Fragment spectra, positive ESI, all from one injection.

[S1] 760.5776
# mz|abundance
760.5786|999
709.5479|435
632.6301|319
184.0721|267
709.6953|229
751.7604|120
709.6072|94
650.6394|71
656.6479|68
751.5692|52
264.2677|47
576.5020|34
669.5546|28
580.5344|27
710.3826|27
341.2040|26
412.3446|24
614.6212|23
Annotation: phosphatidylcholine; PC 34:1; C42H82NO8P; [M+H]+. Retention time: 540 s.

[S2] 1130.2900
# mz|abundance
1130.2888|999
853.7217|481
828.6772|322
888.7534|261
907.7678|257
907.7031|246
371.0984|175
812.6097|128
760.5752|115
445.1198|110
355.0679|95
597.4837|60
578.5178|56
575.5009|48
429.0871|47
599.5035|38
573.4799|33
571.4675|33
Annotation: No confident match or formula. Retention time: 541 s.

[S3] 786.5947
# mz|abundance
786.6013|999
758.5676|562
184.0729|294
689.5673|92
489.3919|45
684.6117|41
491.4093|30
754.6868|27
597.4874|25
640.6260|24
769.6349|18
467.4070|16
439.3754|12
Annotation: [M+H]+ of PC 36:2, C44H84NO8P (rule-based lipid annotation). Retention time: 551 s.

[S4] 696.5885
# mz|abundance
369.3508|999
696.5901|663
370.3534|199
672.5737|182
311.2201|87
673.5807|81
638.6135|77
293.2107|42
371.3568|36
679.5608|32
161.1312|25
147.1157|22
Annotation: Ion C45H78NO4+, likely [M+NH4]+ of C45H74O4; structure open. Likely class: Steroids and steroid derivatives. Retention time: 557 s.

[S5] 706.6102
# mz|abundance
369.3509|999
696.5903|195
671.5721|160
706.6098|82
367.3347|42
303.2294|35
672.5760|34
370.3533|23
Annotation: Lipid CE 20:4;O (C47H76O3, [M+NH4]+); chains and positions are not fixed. Retention time: 557 s.

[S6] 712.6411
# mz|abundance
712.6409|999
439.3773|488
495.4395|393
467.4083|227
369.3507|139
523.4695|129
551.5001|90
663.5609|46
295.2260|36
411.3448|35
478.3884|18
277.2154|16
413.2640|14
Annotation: triacylglycerol; TG 40:0; C43H82O6; [M+NH4]+. Retention time: 571 s.

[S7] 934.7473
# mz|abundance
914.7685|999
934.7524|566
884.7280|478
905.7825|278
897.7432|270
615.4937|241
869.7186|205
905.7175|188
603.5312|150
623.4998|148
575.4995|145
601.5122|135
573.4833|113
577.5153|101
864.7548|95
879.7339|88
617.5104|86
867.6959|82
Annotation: Unassigned. Retention time: 577 s.

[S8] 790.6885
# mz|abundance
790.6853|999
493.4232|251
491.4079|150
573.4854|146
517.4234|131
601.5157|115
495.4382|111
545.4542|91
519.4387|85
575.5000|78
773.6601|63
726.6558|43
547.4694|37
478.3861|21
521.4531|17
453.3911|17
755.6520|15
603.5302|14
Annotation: [M+NH4]+ of TG 46:3, C49H88O6 (rule-based lipid annotation). Sum composition; the individual chains are not resolved. Retention time: 581 s.

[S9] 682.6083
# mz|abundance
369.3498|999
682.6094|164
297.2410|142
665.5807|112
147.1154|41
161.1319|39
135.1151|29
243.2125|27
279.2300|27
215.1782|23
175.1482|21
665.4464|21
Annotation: Fragment formulas: 369.3498 C27H45+, 297.2410 C18H33O3+. Lipid CE 18:2;O (C45H76O3, [M+NH4]+); chains and positions are not fixed. Retention time: 583 s.

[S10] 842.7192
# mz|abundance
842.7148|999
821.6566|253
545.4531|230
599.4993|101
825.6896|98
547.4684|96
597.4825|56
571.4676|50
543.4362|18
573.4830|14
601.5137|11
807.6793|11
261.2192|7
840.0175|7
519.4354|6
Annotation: Level 3: TG 50:5 | C53H92O6 | [M+NH4]+. Sum composition; the individual chains are not resolved. Retention time: 584 s.

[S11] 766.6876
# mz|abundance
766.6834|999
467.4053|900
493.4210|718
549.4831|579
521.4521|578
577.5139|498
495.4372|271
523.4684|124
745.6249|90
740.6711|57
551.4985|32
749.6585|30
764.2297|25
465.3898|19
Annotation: triacylglycerol; TG 44:1; C47H88O6; [M+NH4]+. Retention time: 591 s.

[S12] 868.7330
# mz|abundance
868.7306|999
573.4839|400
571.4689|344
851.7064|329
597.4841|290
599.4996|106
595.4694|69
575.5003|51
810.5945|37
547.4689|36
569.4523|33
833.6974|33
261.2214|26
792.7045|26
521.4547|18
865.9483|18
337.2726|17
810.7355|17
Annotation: Level 3: TG 52:6 | C55H94O6 | [M+NH4]+. Only the total of carbons and double bonds is known. Retention time: 591 s.

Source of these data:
Run type: pooled QC
Study: Metabolomics Workbench ST000668 - GNPS - Diet manipulation on the lipidome
